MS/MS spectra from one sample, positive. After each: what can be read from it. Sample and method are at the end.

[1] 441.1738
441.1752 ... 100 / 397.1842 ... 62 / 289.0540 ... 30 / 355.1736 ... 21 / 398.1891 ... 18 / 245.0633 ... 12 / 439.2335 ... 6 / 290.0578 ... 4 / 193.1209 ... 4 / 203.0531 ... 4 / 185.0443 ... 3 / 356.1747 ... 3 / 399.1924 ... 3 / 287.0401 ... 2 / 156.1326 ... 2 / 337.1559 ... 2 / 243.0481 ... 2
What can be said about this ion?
Likely formula C19H30O10 ([M+Na]+, ion C19H30NaO10+). (p = 0.90). Eluted at 261 s.
Annotated peaks: 185.0443: C8H9O5+ | 203.0531: C6H12NaO6+ | 245.0633: C8H14NaO7+ | 355.1736: C16H28NaO7+ loss of C3H2O3 | 397.1842: C18H30NaO8+ loss of CO2 | 441.1752: C19H30NaO10+ (precursor)

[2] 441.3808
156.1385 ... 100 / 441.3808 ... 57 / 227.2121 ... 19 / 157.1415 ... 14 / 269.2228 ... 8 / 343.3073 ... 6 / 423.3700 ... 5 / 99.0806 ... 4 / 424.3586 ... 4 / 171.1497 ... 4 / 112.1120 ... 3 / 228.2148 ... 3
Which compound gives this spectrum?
Likely formula C24H48N4O3 ([M+H]+, ion C24H49N4O3+). (p = 0.99). Eluted at 275 s.
Annotated peaks: 99.0806: C6H11O+ | 156.1385: C9H18NO+ | 227.2121: C13H27N2O+ | 269.2228: C15H29N2O2+ | 343.3073: C18H39N4O2+ loss of C6H10O | 423.3700: C24H47N4O2+ loss of H2O | 441.3808: C24H49N4O3+ (precursor)

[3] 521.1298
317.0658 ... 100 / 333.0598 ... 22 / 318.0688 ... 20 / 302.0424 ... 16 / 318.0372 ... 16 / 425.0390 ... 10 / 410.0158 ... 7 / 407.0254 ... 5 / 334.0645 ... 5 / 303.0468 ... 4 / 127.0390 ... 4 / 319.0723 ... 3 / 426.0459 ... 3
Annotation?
Composition C24H25O13+; not identified further. Likely class: Flavonoids. (p = 1.00). Eluted at 279 s.
Annotated peaks: 302.0424: C15H10O7+• | 317.0658: C16H13O7+ | 318.0372: C15H10O8+• | 333.0598: C16H13O8+ | 407.0254: C17H11O12+

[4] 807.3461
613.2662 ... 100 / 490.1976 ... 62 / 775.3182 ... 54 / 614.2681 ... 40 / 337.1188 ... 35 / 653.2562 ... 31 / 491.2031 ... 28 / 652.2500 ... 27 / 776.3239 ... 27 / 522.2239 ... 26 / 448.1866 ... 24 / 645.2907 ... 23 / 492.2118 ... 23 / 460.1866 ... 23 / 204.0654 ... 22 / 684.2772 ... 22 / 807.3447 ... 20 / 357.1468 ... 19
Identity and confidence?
Likely formula C41H50N4O13 ([M+H]+, ion C41H51N4O13+). Likely class: Tetrapyrroles and derivatives. (p = 0.93). Eluted at 286 s.
Annotated peaks: 204.0654: C11H10NO3+ | 337.1188: C19H17N2O4+ | 357.1468: C22H19N3O2+• | 448.1866: C25H26N3O5+ | 460.1866: C26H26N3O5+ | 490.1976: C27H28N3O6+ | 492.2118: C27H30N3O6+ | 522.2239: C28H32N3O7+ | 613.2662: C34H37N4O7+ | 652.2500: C33H38N3O11+ | 653.2562: C33H39N3O11+• | 775.3182: C40H47N4O12+ loss of CH4O | 807.3447: C41H51N4O13+ (precursor)
Possible structures for C41H50N4O13 [M+H]+ (probability): C=CC1=C(C)C(Cc2[nH]c(C3c4[nH]c(Cc5[nH]c(C=O)c(C)c5CCOC5OC(CO)C(O)C(O)C5O)c(C)c4C(=O)C3C(=O)OC)c(CCC(=O)O)c2C)NC1=O 0.50 | something else 0.50

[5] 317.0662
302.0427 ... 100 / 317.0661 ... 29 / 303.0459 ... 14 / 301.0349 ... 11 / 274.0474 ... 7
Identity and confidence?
[M+H]+, C16H12O7, COc1c(-c2ccc(O)c(O)c2)oc2cc(O)cc(O)c2c1=O, 3-O-methylquercetin [level 2]. Class: Flavonoids. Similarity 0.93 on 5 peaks. Eluted at 301 s.
Annotated peaks: 301.0349: C15H9O7+ loss of CH4 | 302.0427: C15H10O7+• | 317.0661: C16H13O7+ (precursor)

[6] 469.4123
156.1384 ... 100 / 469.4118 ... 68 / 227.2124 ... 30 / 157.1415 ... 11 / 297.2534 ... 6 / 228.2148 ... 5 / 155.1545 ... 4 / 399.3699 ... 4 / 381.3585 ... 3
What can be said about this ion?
Likely formula C26H52N4O3 ([M+H]+, ion C26H53N4O3+). Likely class: Fatty Acyls. (p = 0.96). Eluted at 301 s.
Annotated peaks: 156.1384: C9H18NO+ | 227.2124: C13H27N2O+ | 297.2534: C17H33N2O2+ | 469.4118: C26H53N4O3+ (precursor)

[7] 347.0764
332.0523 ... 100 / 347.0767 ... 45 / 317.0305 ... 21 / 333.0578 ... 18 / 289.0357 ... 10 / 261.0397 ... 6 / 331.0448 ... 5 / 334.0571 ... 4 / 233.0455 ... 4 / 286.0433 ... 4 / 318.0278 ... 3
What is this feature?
[M+H]+ of C17H14O8: Limocitrin, COc1cc(-c2oc3c(OC)c(O)cc(O)c3c(=O)c2O)ccc1O, or an isomer much like it. Likely class: Flavonoids. (p = 0.91). Eluted at 307 s.
Annotated peaks: 261.0397: C13H9O6+ loss of C4H6O2 | 331.0448: C16H11O8+ loss of CH4 | 332.0523: C16H12O8+• | 347.0767: C17H15O8+ (precursor)
Possible structures for C17H14O8 [M+H]+ (probability): Limocitrin, COc1cc(-c2oc3c(OC)c(O)cc(O)c3c(=O)c2O)ccc1O 0.33 | Gossypetin 8,4'-dimethyl ether, COc1ccc(-c2oc3c(OC)c(O)cc(O)c3c(=O)c2O)cc1O 0.04 | something else 0.63

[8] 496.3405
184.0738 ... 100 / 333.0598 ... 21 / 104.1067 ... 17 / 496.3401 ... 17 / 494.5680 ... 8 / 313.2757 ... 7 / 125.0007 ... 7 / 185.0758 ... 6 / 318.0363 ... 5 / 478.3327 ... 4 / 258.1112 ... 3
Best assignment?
[M+H]+ of LPC 16:0, C24H50NO7P (rule-based lipid annotation). The spectrum gives chain length, not branching or attachment site. Eluted at 423 s.
Annotated peaks: 104.1067: C5H14NO+ | 125.0007: C2H6O4P+ | 184.0738: C5H15NO4P+ | 496.3401: C24H51NO7P+ (precursor)

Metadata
Source given for the study: food metagenome
Acquired on: maXis
Preparation in this study: Food samples extracted following Global FoodOmics protocol; analysed by untargeted LC-MS/MS on a maXis qTOF instrument; injection volume and dilution vary.
Material: marigold
Method: dilution 1x
Project: GFOP - subsets - Qemistree
Repository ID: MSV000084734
